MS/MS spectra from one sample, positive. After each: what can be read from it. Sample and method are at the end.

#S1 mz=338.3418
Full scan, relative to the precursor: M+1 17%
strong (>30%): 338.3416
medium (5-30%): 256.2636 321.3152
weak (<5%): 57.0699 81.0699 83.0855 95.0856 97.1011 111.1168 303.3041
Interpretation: Ion formula C22H44NO+; adduct and structure open. Estimated probability 1.00. RT 5.5 min. Collision energy 21.

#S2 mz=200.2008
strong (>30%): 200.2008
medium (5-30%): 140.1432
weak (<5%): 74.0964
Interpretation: Ion formula C12H26NO+; adduct and structure open. Estimated probability 1.00. RT 5.4 min. Collision energy 21.

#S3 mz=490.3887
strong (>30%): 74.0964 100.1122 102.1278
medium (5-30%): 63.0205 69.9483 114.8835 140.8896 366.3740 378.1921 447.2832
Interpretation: Ion formula C30H52NO4+; adduct and structure open. Estimated probability 0.96. RT 5.4 min. Collision energy 21.
Possible structures for C30H51NO4 [M+H]+ (probability): CCCCCCNC(=O)CCC(C)C1CCC2C3C(O)CC4CC(O)CCC4(C)C3CC(=O)C12C (in silico): 0.13 | none of these: 0.87

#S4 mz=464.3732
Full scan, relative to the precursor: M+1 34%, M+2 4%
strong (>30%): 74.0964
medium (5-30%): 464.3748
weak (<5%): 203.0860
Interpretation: Tentative composition C28H50NO4+. Estimated probability 0.78. RT 5.4 min. Collision energy 21.

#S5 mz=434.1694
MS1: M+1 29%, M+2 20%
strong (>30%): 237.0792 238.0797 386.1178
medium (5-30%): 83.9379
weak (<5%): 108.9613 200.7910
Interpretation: Unknown. RT 5.5 min. Collision energy 21.

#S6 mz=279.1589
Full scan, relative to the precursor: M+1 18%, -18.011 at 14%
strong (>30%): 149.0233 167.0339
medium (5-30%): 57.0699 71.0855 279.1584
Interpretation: Ion formula C16H23O4+; adduct and structure open. Likely class: Benzene and substituted derivatives. Estimated probability 1.00. RT 5.4 min. Collision energy 21.

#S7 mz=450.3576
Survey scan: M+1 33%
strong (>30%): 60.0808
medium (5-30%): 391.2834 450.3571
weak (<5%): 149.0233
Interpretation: Ion formula C27H48NO4+; adduct and structure open. Estimated probability 0.97. RT 5.5 min. Collision energy 21.

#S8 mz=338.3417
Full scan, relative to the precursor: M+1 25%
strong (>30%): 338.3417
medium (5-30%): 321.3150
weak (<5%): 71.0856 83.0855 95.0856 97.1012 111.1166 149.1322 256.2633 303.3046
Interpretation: Ion formula C22H44NO+; adduct and structure open. Estimated probability 1.00. RT 5.3 min. Collision energy 21.

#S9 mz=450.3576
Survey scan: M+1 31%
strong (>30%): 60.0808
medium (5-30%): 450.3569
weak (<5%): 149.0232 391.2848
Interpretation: Ion formula C27H48NO4+; adduct and structure open. Estimated probability 0.97. RT 5.3 min. Collision energy 21.

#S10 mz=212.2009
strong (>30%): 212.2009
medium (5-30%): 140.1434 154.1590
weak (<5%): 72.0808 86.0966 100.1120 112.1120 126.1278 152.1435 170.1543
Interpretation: Ion formula C13H26NO+; adduct and structure open. Estimated probability 0.99. RT 5.4 min. Collision energy 21.

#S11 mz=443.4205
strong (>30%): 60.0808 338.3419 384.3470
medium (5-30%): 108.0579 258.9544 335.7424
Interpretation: Ion formula C26H55N2O3+; adduct and structure open. Estimated probability 0.96. RT 5.5 min. Collision energy 21.

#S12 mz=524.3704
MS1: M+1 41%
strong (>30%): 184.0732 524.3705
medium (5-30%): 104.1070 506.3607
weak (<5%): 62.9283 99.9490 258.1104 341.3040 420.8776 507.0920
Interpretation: Fragments are those of a lysophosphatidylcholine. Mass fits LPC 18:0, C26H54NO7P, as [M+H]+. RT 5.4 min. Collision energy 21.

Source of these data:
Organism or sample type: Homo sapiens; human cytomegalovirus
Instrument: Thermo Orbitrap Exploris 240
Method: positive mode, reversed phase C18
Dose: 100 ug/mL
Material: cultured primary fibroblast cells
Treatment: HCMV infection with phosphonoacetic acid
Time: 72 hours post infection
Strain: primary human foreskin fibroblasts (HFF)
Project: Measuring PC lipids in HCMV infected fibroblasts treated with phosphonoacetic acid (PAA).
